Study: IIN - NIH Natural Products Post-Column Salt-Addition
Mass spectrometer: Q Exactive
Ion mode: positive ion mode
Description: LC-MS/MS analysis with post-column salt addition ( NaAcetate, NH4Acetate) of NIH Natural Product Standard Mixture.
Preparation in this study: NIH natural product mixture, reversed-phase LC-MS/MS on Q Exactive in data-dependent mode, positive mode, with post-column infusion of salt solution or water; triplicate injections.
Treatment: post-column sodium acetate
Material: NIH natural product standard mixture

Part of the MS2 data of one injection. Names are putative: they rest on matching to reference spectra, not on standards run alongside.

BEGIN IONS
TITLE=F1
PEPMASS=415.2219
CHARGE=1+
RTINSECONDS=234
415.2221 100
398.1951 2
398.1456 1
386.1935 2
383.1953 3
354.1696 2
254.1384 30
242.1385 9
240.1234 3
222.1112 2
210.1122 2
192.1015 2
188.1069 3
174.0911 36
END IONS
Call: [M+H]+ of C23H30N2O5. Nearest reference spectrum Methyle reserpate, COC(=O)C1C2CC3c4[nH]c5cc(OC)ccc5c4CCN3CC2CC(O)C1OC; the fit is partial, so an isomer is as likely.

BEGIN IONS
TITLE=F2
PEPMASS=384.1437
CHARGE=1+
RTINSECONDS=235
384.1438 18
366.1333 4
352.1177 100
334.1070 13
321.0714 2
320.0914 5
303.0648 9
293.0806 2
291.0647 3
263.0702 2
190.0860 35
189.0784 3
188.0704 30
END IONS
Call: Fragments: 352.1177 C20H18NO5+, 334.1070 C20H16NO4+, 320.0914 C19H14NO4+, 303.0648 C19H11O4+, 190.0860 C11H12NO2+, 188.0704 C11H10NO2+. Rhoeadine, C21H21NO6, [M+H]+, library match (level 2). SMILES COC1OC2c3cc4c(cc3CCN(C)C2c2ccc3c(c21)OCO3)OCO4

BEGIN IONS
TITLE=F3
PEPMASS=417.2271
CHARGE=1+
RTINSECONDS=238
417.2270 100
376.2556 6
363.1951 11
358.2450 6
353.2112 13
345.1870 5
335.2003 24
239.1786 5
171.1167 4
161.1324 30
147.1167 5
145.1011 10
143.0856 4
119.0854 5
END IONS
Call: Composition C24H33O6+; not identified further.

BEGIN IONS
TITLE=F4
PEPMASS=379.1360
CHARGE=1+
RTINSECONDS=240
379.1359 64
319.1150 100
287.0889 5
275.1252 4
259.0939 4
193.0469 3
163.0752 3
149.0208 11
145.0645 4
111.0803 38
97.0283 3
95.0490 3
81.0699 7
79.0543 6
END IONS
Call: Assigned ions: 319.1150 C15H20NaO6+, 287.0889 C14H16NaO5+, 149.0208 C6H6NaO3+, 111.0803 C7H11O+, 81.0699 C6H9+, 79.0543 C6H7+. Composition C17H24NaO8+; not identified further.

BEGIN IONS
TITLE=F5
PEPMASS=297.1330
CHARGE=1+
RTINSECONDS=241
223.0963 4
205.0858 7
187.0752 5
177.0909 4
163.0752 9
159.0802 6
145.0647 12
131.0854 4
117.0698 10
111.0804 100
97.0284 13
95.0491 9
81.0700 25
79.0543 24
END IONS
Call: Best ion formula, uncertain: C15H21O6+.

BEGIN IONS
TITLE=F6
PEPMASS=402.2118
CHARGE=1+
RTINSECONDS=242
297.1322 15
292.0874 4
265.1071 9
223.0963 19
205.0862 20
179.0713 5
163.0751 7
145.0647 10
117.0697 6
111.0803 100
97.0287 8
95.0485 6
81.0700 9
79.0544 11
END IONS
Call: Main product ions: 297.1322 C15H21O6+, 223.0963 C12H15O4+, 205.0862 C12H13O3+, 145.0647 C10H9O+, 111.0803 C7H11O+, 79.0544 C6H7+. C19H32NO8+; most likely C19H28O8 as [M+NH4]+. No structure assigned.
Ranked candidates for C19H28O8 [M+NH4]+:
0.11 CCCC(=O)OC(C=CC(OC)C(O)C1CC=CC(=O)O1)C(C)OC(C)=O (in silico)
0.89 something else

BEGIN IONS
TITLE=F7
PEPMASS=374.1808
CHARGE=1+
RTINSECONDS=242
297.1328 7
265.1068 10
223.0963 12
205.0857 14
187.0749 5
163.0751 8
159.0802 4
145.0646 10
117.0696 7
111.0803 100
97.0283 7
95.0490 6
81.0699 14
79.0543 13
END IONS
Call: Main product ions: 205.0857 C12H13O3+, 111.0803 C7H11O+, 81.0699 C6H9+. Neutral formula C17H24O8 ([M+NH4]+); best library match [(E)-3-acetyloxy-7-hydroxy-6-methoxy-7-(6-oxo-2,3-dihydropyran-2-yl)hept-4-en-2-yl] acetate, SMILES COC(C=CC(OC(C)=O)C(C)OC(C)=O)C(O)C1CC=CC(=O)O1.

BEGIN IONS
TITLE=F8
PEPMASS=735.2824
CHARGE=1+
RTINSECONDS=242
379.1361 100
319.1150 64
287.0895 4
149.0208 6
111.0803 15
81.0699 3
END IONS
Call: Composition C34H48NaO16+; not identified further.

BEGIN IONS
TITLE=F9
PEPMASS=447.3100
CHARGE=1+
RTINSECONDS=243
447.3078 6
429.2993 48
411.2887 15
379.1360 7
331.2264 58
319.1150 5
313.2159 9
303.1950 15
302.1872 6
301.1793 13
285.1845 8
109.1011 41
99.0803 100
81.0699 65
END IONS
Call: Peaks explained: 99.0803 C6H11O+, 81.0699 C6H9+. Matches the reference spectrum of Ecdysone. Formula C27H44O6, ion [M+H-H2O]+, structure CC(C(O)CCC(C)(C)O)C1CCC2(O)C3=CC(=O)C4CC(O)C(O)CC4(C)C3CCC12C.

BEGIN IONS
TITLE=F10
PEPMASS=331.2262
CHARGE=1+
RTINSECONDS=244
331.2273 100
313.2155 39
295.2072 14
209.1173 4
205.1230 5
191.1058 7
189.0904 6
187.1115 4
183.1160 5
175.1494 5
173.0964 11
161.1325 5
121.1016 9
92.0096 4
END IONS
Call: Composition C21H31O3+; not identified further.
Ranked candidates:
0.08 CC(O)C1CCC2C3=CC(=O)C4CC(O)C(O)CC4(C)C3CCC21C as [M+H-H2O]+
0.07 C=CC1CCC2C3=CC(=O)C4CC(O)C(O)CC4(C)C3CCC12C as [M+H]+ (in silico)
0.04 17-hydroxypregn-4-ene-3,6-dione, CCC1(O)CCC2C3CC(=O)C4=CC(=O)CCC4(C)C3CCC21C as [M+H]+
0.04 Alfadolone, CC12CC(=O)C3C(CCC4CC(O)CCC43C)C1CCC2C(=O)CO as [M+H-H2O]+
0.04 7-Ketopregnenolone, CC(=O)C1CCC2C3C(=O)C=C4CC(O)CCC4(C)C3CCC12C as [M+H]+
0.73 something else

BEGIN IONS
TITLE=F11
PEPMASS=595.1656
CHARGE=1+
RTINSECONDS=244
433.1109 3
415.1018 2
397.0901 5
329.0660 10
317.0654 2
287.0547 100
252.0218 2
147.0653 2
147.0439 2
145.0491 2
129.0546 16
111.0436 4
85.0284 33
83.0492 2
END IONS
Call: Composition C27H31O15+; not identified further.

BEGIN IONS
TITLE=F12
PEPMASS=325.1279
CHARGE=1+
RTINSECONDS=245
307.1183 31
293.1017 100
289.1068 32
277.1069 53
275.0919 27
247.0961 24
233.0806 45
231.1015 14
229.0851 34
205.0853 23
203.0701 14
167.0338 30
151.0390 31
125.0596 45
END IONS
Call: Peaks explained: 293.1017 C15H17O6+, 277.1069 C15H17O5+. C16H21O7+; most likely C16H20O7 as [M+H]+. No structure assigned.

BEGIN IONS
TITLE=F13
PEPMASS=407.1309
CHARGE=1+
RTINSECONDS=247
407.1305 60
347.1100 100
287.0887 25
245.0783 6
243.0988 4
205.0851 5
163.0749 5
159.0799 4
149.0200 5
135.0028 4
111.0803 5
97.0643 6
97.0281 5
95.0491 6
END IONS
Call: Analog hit: [(E)-3-acetyloxy-6,7-dihydroxy-7-(6-oxo-2,3-dihydropyran-2-yl)hept-4-en-2-yl] acetate | CC(=O)OC(C)C(C=CC(O)C(O)C1CC=CC(=O)O1)OC(C)=O | [M+Na]+ | delta +42.0106 | +C2H2O. 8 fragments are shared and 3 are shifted. Formula C18H24O9, [M+Na]+. Reads as an acetyl group added. The formula is firmer than the structure.

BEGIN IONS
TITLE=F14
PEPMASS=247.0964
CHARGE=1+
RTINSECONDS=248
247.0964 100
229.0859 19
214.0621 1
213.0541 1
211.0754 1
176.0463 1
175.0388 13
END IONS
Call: Neutral losses: H2O (water) to 229.0859. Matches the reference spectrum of Marmesin. Formula C14H14O4, ion [M+H]+, structure CC(C)(O)C1Cc2cc3ccc(=O)oc3cc2O1. A positional isomer or stereoisomer could give the same spectrum. May be an in-source fragment of F12.

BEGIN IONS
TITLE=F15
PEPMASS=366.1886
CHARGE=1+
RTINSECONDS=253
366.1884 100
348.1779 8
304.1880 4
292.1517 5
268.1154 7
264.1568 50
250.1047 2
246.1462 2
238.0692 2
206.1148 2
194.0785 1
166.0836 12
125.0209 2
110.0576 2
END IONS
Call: Level 2: 3-hydroxy-6-[[(E)-3-hydroxy-2,4-dimethylhept-4-enoyl]amino]-2,4-dimethyl-5-oxohexanoic acid | C17H29NO6 | [M+Na]+ | CCC=C(C)C(O)C(C)C(=O)NCC(=O)C(C)C(O)C(C)C(=O)O No standard was run, so an isomer is possible.

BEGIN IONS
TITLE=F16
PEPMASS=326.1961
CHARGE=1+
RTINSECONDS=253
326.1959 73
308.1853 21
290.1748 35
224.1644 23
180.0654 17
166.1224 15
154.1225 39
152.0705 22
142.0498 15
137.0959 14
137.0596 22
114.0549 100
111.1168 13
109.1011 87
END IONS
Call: Assigned ions: 290.1748 C17H24NO3+, 224.1644 C13H22NO2+, 154.1225 C9H16NO+, 152.0705 C8H10NO2+, 114.0549 C5H8NO2+, 109.1011 C8H13+. Composition C17H28NO5+; not identified further.

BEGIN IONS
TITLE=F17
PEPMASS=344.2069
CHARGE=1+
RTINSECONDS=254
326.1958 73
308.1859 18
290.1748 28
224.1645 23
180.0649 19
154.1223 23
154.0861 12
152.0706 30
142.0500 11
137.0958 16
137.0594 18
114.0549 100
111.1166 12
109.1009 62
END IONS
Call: Level 3: C17H29NO6 | [M+H]+ | 3-hydroxy-6-[[(E)-3-hydroxy-2,4-dimethylhept-4-enoyl]amino]-2,4-dimethyl-5-oxohexanoic acid or isomer | CCC=C(C)C(O)C(C)C(=O)NCC(=O)C(C)C(O)C(C)C(=O)O

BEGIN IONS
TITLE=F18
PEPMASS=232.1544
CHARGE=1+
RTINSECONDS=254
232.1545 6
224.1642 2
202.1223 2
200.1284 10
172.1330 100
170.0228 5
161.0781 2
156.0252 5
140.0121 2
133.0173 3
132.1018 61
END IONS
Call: Assigned ions: 200.1284 C10H18NO3+, 172.1330 C9H18NO2+, 132.1018 C6H14NO2+. Composition C11H22NO4+; not identified further.

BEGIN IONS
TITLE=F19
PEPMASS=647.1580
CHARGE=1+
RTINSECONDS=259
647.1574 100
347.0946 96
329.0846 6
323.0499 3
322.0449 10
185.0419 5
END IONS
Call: Level 2: C28H32O16 | [M+Na]+ | COc1cc(O)c2c(=O)c(OC3OC(CO)C(O)C(O)C3OC3OC(CO)C(O)C(O)C3O)c(-c3ccc(O)cc3)oc2c1 Isomers are not excluded.

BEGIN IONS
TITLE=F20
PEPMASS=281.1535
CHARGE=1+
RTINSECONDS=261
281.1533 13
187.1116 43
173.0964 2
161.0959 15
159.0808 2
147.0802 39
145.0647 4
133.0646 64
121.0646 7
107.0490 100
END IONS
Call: Composition C19H21O2+; not identified further.

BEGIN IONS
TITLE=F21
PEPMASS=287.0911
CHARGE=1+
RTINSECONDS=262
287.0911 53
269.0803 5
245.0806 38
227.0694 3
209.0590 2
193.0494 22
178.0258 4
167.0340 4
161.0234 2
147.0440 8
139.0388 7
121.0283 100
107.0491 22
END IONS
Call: Putatively licochalcone B (C16H14O5, [M+H]+): c1(C(=O)C=Cc2ccc(O)c(O)c2OC)ccc(O)cc1 Regioisomers cannot be ruled out by MS2.

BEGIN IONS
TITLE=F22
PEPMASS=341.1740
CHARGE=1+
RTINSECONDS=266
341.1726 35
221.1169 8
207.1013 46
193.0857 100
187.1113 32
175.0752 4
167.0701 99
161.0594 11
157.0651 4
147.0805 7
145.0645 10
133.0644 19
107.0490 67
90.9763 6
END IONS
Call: Composition C21H25O4+; not identified further.

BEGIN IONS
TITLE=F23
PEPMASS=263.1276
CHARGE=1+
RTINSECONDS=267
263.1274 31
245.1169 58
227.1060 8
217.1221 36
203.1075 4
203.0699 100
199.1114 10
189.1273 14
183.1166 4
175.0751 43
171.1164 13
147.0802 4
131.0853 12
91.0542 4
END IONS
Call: Composition C15H19O4+; not identified further.

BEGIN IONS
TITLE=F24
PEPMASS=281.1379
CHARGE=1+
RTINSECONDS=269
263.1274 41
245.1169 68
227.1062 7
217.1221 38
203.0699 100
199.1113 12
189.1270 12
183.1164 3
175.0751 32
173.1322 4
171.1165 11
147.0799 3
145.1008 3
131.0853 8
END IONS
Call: Fragments: 263.1274 C15H19O4+, 245.1169 C15H17O3+, 203.0699 C12H11O3+. C15H21O5+; most likely C15H20O5 as [M+H]+. No structure assigned. Likely class: Prenol lipids.
Ranked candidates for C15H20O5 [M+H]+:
0.45 Koningic acid, CC(C)C1CCC2(CO2)C2C(=O)OCC(C(=O)O)=CC12
0.35 CC(C)C1CCC2=C(C(=O)OC2)C1C=C(CO)C(=O)O
0.20 something else

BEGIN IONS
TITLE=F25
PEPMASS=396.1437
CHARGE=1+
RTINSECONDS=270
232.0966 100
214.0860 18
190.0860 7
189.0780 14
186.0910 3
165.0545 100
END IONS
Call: Fragments: 232.0966 C13H14NO3+, 214.0860 C13H12NO2+, 190.0860 C11H12NO2+, 165.0545 C9H9O3+. Composition C22H22NO6+; not identified further.

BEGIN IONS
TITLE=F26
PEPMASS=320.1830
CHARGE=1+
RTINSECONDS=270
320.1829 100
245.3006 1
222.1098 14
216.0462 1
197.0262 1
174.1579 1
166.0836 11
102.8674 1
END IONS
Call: Composition C16H27NNaO4+; not identified further.

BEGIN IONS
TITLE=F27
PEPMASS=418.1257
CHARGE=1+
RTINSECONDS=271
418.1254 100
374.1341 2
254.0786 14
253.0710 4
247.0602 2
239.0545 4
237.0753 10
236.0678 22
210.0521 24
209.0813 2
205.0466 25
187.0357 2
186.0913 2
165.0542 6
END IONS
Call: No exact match. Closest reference: [7-methyl-6,8-dioxo-3-[(E)-prop-1-enyl]isochromen-7-yl] 4-hydroxy-2-methoxy-6-methylbenzoate, CC=CC1=CC2=CC(=O)C(C)(OC(=O)c3c(C)cc(O)cc3OC)C(=O)C2=CO1 ([M+Na]+ 419.1101), shifted by -0.9840 (+HN -O). (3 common, 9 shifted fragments) So [M+Na]+ of C22H21NO6. The formula is firmer than the structure.

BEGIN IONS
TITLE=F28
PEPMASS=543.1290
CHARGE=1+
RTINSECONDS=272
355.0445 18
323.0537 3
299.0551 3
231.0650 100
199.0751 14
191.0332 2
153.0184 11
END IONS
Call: Assigned ions: 355.0445 C18H11O8+, 323.0537 C18H11O6+, 231.0650 C13H11O4+, 199.0751 C13H11O2+, 191.0332 C10H7O4+, 153.0184 C7H5O4+. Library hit: O=C1Oc2cc(O)cc(O)c2C(c2ccc(O)cc2)C1C1C(=O)Oc2cc(O)cc(O)c2C1c1ccc(O)cc1; C30H22O10; [M+H]+. Stereochemistry is not determined.

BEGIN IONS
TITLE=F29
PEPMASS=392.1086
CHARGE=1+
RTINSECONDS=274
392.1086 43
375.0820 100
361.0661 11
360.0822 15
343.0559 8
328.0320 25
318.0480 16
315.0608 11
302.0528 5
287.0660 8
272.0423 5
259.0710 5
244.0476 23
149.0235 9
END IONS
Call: Fragments: 375.0820 C17H15N2O8+, 361.0661 C16H13N2O8+, 360.0822 C16H14N3O7+, 315.0608 C15H11N2O6+, 287.0660 C14H11N2O5+, 149.0235 C8H5O3+. Level 4: C17H18N3O8+.

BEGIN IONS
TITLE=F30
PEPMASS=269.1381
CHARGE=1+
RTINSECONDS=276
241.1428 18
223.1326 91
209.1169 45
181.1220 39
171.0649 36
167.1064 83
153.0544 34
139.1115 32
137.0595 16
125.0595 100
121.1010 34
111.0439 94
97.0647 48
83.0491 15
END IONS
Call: Main product ions: 223.1326 C13H19O3+, 167.1064 C10H15O2+, 125.0595 C7H9O2+, 111.0439 C6H7O2+. Composition C14H21O5+; not identified further.

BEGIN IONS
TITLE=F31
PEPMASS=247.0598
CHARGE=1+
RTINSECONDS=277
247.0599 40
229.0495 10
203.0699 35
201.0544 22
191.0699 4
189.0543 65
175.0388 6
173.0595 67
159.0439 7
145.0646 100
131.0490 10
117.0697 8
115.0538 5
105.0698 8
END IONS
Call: Composition C13H11O5+; not identified further.

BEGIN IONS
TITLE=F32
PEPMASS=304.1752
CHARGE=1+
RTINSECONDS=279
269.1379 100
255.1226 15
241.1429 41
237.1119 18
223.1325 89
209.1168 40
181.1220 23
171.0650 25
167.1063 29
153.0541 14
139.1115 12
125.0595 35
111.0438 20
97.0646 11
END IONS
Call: Fragments: 269.1379 C14H21O5+, 241.1429 C13H21O4+, 223.1325 C13H19O3+. C14H22O6, seen as [M+NH4]+. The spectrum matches methyl 2-ethyl-4-[(3R,4R,5S)-5-hydroxy-4,5-dimethyl-2-oxooxolan-3-yl]-2-methyl-3-oxobutanoate, CCC(C)(C(=O)CC1C(=O)OC(C)(O)C1C)C(=O)OC (MSI level 2).

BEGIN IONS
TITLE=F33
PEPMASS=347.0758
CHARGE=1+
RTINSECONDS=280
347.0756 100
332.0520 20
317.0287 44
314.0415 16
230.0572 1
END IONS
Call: Composition C17H15O8+; not identified further. Likely class: Flavonoids.
